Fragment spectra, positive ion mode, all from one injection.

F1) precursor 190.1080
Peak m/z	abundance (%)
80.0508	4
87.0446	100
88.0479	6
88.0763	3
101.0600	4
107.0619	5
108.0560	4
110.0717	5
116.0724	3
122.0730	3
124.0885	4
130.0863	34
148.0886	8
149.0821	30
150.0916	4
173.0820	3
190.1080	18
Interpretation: Composition C8H16NO4+; not identified further. RT = 6.3 min.
Peak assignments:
  m/z 190.1080 C8H16NO4+ precursor
  m/z 149.0821 C6H13O4+ (C2H3N lost)
  m/z 130.0863 C6H12NO2+ (C2H4O2 lost)
  m/z 101.0600 C5H9O2+ (C3H7NO2 lost)
  m/z 87.0446 C4H7O2+

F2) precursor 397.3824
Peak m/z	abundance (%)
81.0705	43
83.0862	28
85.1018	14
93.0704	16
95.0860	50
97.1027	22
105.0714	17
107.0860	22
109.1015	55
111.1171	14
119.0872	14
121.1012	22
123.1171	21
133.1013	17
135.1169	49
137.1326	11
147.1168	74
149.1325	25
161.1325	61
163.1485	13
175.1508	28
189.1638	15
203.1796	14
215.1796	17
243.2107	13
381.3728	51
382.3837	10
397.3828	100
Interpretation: Composition C29H49+; not identified further. May be an in-source fragment. RT = 6.3 min.
Peak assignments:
  m/z 397.3828 C29H49+ precursor
  m/z 243.2107 C18H27+
  m/z 215.1796 C16H23+
  m/z 203.1796 C15H23+
  m/z 189.1638 C14H21+
  m/z 163.1485 C12H19+
  m/z 161.1325 C12H17+
  m/z 149.1325 C11H17+
  m/z 147.1168 C11H15+
  m/z 137.1326 C10H17+
  m/z 135.1169 C10H15+
  m/z 133.1013 C10H13+
  m/z 123.1171 C9H15+
  m/z 121.1012 C9H13+
  m/z 111.1171 C8H15+
  m/z 109.1015 C8H13+
  m/z 107.0860 C8H11+
  m/z 95.0860 C7H11+
  m/z 93.0704 C7H9+
  m/z 85.1018 C6H13+
  m/z 83.0862 C6H11+
  m/z 81.0705 C6H9+

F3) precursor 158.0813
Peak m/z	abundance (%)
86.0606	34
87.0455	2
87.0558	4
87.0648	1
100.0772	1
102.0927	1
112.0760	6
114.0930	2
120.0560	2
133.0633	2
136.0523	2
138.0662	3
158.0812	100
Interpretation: Composition C7H12NO3+; not identified further. May be an in-source fragment. RT = 6.3 min.
Peak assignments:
  m/z 158.0812 C7H12NO3+ precursor
  m/z 112.0760 C6H10NO+ (CH2O2 lost)
  m/z 86.0606 C4H8NO+ (C3H4O2 lost)

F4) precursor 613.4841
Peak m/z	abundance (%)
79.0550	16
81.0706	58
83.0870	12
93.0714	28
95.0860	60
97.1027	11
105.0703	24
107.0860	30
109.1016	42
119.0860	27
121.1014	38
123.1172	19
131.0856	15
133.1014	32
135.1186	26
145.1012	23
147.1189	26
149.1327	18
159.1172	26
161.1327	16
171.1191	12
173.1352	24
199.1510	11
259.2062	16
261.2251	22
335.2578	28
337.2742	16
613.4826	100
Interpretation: Ion C39H65O5+, likely [M+H]+ of C39H64O5; structure open. RT = 6.3 min.
Peak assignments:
  m/z 613.4826 C39H65O5+ precursor
  m/z 337.2742 C21H37O3+
  m/z 259.2062 C18H27O+
  m/z 161.1327 C12H17+
  m/z 159.1172 C12H15+
  m/z 149.1327 C11H17+
  m/z 145.1012 C11H13+
  m/z 133.1014 C10H13+
  m/z 131.0856 C10H11+
  m/z 123.1172 C9H15+
  m/z 121.1014 C9H13+
  m/z 119.0860 C9H11+
  m/z 109.1016 C8H13+
  m/z 107.0860 C8H11+
  m/z 105.0703 C8H9+
  m/z 95.0860 C7H11+
  m/z 81.0706 C6H9+
  m/z 79.0550 C6H7+

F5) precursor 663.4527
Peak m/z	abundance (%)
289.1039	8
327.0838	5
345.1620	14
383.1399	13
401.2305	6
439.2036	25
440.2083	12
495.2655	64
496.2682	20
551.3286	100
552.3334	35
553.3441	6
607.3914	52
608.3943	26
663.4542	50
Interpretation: C42H63O4P, seen as [M+H]+. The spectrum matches Tris(2,4-di-tert-butylphenyl)phosphate, CC(C)(C)c1ccc(OP(=O)(Oc2ccc(C(C)(C)C)cc2C(C)(C)C)Oc2ccc(C(C)(C)C)cc2C(C)(C)C)c(C(C)(C)C)c1 (MSI level 2). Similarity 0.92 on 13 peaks. RT = 6.4 min.
Peak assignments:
  m/z 663.4542 C42H64O4P+ precursor
  m/z 607.3914 C38H56O4P+ (C4H8 lost)
  m/z 551.3286 C34H48O4P+
  m/z 439.2036 C26H32O4P+

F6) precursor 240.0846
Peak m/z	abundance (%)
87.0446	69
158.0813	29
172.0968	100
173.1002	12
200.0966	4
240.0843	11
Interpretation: Ion C9H15NNaO5+, likely [M+Na]+ of C9H15NO5; structure open. Another ion of the same compound would help confirm this. RT = 6.4 min.
Peak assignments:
  m/z 240.0843 C9H15NNaO5+ precursor
  m/z 172.0968 C8H14NO3+ (CHNaO2 lost)
  m/z 158.0813 C7H12NO3+ (C2H3NaO2 lost)
  m/z 87.0446 C4H7O2+

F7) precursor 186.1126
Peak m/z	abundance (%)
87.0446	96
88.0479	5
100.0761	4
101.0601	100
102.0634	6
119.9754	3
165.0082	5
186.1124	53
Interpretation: Composition C9H16NO3+; not identified further. RT = 6.4 min.
Peak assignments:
  m/z 186.1124 C9H16NO3+ precursor
  m/z 101.0601 C5H9O2+ (C4H7NO lost)
  m/z 100.0761 C5H10NO+ (C4H6O2 lost)
  m/z 87.0446 C4H7O2+ (C5H9NO lost)

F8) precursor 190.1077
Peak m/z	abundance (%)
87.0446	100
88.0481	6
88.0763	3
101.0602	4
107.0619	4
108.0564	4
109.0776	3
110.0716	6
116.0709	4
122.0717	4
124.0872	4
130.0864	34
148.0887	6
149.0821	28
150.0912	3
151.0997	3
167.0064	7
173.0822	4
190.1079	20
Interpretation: Composition C8H16NO4+; not identified further. RT = 6.4 min.
Peak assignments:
  m/z 190.1079 C8H16NO4+ precursor
  m/z 149.0821 C6H13O4+ (C2H3N lost)
  m/z 130.0864 C6H12NO2+ (C2H4O2 lost)
  m/z 116.0709 C5H10NO2+ (C3H6O2 lost)
  m/z 101.0602 C5H9O2+ (C3H7NO2 lost)
  m/z 87.0446 C4H7O2+

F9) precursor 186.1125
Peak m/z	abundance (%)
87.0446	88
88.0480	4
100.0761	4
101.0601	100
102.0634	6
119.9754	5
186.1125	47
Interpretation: Composition C9H16NO3+; not identified further. RT = 6.5 min.
Peak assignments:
  m/z 186.1125 C9H16NO3+ precursor
  m/z 101.0601 C5H9O2+ (C4H7NO lost)
  m/z 100.0761 C5H10NO+ (C4H6O2 lost)
  m/z 87.0446 C4H7O2+ (C5H9NO lost)

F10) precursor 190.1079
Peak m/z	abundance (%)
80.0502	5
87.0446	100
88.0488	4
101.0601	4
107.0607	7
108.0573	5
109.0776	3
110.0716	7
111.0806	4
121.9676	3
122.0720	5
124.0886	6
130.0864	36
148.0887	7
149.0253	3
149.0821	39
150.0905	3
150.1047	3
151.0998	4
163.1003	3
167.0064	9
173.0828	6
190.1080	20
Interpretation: Composition C8H16NO4+; not identified further. RT = 6.6 min.
Peak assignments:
  m/z 190.1080 C8H16NO4+ precursor
  m/z 149.0821 C6H13O4+ (C2H3N lost)
  m/z 130.0864 C6H12NO2+ (C2H4O2 lost)
  m/z 111.0806 C7H11O+ (CH5NO3 lost)
  m/z 101.0601 C5H9O2+ (C3H7NO2 lost)
  m/z 87.0446 C4H7O2+
  m/z 80.0502 C5H6N+

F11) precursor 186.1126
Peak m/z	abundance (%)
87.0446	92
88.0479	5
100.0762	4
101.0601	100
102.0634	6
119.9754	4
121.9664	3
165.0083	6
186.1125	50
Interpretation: Composition C9H16NO3+; not identified further. RT = 6.6 min.
Peak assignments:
  m/z 186.1125 C9H16NO3+ precursor
  m/z 101.0601 C5H9O2+ (C4H7NO lost)
  m/z 100.0762 C5H10NO+ (C4H6O2 lost)
  m/z 87.0446 C4H7O2+ (C5H9NO lost)

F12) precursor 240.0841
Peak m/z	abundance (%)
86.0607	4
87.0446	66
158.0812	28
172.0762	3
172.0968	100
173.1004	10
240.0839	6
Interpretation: Ion C9H15NNaO5+, likely [M+Na]+ of C9H15NO5; structure open. Another ion of the same compound would help confirm this. RT = 6.7 min.
Peak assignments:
  m/z 240.0839 C9H15NNaO5+ precursor
  m/z 172.0968 C8H14NO3+ (CHNaO2 lost)
  m/z 158.0812 C7H12NO3+ (C2H3NaO2 lost)
  m/z 87.0446 C4H7O2+
  m/z 86.0607 C4H8NO+

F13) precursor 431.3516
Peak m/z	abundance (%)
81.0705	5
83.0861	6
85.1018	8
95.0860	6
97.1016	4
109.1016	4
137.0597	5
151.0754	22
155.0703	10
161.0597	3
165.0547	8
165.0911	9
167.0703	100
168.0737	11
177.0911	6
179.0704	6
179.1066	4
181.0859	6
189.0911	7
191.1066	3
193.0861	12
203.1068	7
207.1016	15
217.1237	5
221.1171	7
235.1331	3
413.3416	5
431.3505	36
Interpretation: Composition C28H47O3+; not identified further. RT = 6.7 min.
Peak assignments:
  m/z 431.3505 C28H47O3+ precursor
  m/z 413.3416 C28H45O2+ (H2O lost)
  m/z 221.1171 C13H17O3+
  m/z 217.1237 C14H17O2+
  m/z 207.1016 C12H15O3+
  m/z 203.1068 C13H15O2+
  m/z 193.0861 C11H13O3+
  m/z 189.0911 C12H13O2+
  m/z 181.0859 C10H13O3+
  m/z 179.0704 C10H11O3+
  m/z 177.0911 C11H13O2+
  m/z 167.0703 C9H11O3+
  m/z 165.0911 C10H13O2+
  m/z 165.0547 C9H9O3+
  m/z 155.0703 C8H11O3+
  m/z 151.0754 C9H11O2+
  m/z 137.0597 C8H9O2+
  m/z 97.1016 C7H13+
  m/z 95.0860 C7H11+
  m/z 85.1018 C6H13+
  m/z 83.0861 C6H11+
  m/z 81.0705 C6H9+

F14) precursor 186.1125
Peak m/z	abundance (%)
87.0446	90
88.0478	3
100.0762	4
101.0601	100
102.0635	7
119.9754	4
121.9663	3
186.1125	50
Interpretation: Composition C9H16NO3+; not identified further. RT = 6.8 min.
Peak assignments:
  m/z 186.1125 C9H16NO3+ precursor
  m/z 101.0601 C5H9O2+ (C4H7NO lost)
  m/z 87.0446 C4H7O2+ (C5H9NO lost)

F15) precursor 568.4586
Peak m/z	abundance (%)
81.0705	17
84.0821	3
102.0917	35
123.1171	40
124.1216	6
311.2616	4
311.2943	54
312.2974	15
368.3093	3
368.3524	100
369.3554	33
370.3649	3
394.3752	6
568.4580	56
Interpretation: Ion C33H62NO6+, likely [M+H]+ of C33H61NO6; structure open. RT = 6.8 min.
Peak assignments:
  m/z 568.4580 C33H62NO6+ precursor
  m/z 368.3524 C23H46NO2+
  m/z 311.2943 C20H39O2+
  m/z 123.1171 C9H15+
  m/z 102.0917 C5H12NO+
  m/z 81.0705 C6H9+
Ranked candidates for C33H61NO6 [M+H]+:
  CCCCCCCCCCCCCCCCCC(=O)OCCN1C(C)(C)CC(OC(=O)CCC(=O)O)CC1(C)C (in silico): 0.22
  none of these: 0.78

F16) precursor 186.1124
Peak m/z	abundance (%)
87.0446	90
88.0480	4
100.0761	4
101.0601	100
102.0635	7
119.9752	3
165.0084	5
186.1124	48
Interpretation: Composition C9H16NO3+; not identified further. RT = 6.9 min.
Peak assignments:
  m/z 186.1124 C9H16NO3+ precursor
  m/z 101.0601 C5H9O2+ (C4H7NO lost)
  m/z 100.0761 C5H10NO+ (C4H6O2 lost)
  m/z 87.0446 C4H7O2+ (C5H9NO lost)

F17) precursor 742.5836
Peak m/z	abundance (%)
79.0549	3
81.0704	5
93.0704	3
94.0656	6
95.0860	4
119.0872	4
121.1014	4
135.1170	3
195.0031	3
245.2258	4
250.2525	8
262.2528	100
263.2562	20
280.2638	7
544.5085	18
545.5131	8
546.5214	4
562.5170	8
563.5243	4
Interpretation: [M+H]+ of HexCer 36:2;O3, C42H79NO9. RT = 6.9 min.
Peak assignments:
  m/z 544.5085 C36H66NO2+
  m/z 280.2638 C18H34NO+
  m/z 262.2528 C18H32N+
  m/z 250.2525 C17H32N+
  m/z 121.1014 C9H13+
  m/z 95.0860 C7H11+
  m/z 94.0656 C6H8N+
  m/z 81.0704 C6H9+

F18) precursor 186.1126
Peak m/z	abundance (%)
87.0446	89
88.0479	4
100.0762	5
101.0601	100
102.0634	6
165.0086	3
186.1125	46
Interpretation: Composition C9H16NO3+; not identified further. RT = 7.0 min.
Peak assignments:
  m/z 186.1125 C9H16NO3+ precursor
  m/z 101.0601 C5H9O2+ (C4H7NO lost)
  m/z 100.0762 C5H10NO+ (C4H6O2 lost)
  m/z 87.0446 C4H7O2+ (C5H9NO lost)

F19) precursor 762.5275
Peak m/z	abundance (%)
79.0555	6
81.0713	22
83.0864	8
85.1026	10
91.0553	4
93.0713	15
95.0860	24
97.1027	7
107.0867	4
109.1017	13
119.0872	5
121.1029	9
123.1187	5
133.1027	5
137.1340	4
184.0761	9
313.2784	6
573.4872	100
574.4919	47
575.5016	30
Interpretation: Fragments are those of a phosphatidylglycerol (or its isomer BMP). Mass fits PG 34:3, C40H73O10P, as [M+NH4]+. RT = 7.0 min.
Peak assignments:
  m/z 109.1017 C8H13+
  m/z 107.0867 C8H11+
  m/z 95.0860 C7H11+
  m/z 83.0864 C6H11+

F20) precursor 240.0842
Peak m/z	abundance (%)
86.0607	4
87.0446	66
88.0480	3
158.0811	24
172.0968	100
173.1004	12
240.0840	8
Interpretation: Ion C9H15NNaO5+, likely [M+Na]+ of C9H15NO5; structure open. Class: Carboxylic acids and derivatives. Another ion of the same compound would help confirm this. RT = 7.0 min.
Peak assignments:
  m/z 240.0840 C9H15NNaO5+ precursor
  m/z 172.0968 C8H14NO3+ (CHNaO2 lost)
  m/z 158.0811 C7H12NO3+ (C2H3NaO2 lost)
  m/z 87.0446 C4H7O2+

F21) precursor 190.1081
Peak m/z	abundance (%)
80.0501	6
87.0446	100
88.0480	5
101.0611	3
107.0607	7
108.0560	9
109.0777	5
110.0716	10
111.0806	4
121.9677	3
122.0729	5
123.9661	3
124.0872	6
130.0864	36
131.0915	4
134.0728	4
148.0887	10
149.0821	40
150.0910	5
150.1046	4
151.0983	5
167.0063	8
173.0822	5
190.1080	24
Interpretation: Composition C8H16NO4+; not identified further. RT = 7.0 min.
Peak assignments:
  m/z 190.1080 C8H16NO4+ precursor
  m/z 173.0822 C8H13O4+ (NH3 lost)
  m/z 149.0821 C6H13O4+ (C2H3N lost)
  m/z 130.0864 C6H12NO2+ (C2H4O2 lost)
  m/z 111.0806 C7H11O+ (CH5NO3 lost)
  m/z 87.0446 C4H7O2+
  m/z 80.0501 C5H6N+

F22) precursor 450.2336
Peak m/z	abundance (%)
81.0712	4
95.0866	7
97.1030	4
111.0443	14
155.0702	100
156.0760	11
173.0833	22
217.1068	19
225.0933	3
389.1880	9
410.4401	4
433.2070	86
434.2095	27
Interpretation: Composition C20H36NO10+; not identified further. RT = 7.0 min.
Peak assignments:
  m/z 433.2070 C20H33O10+ (NH3 lost)
  m/z 217.1068 C10H17O5+
  m/z 173.0833 C11H11NO+•
  m/z 155.0702 C8H11O3+
  m/z 111.0443 C6H7O2+
  m/z 95.0866 C7H11+

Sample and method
Organism or sample type: Zea mays
Acquired on: Q-Exactive
Study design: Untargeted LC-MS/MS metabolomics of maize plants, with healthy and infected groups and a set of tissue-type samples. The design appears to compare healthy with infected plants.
Health: healthy
Method: Q-Exactive LC-MS/MS
Title: 3D-Maize I
Repository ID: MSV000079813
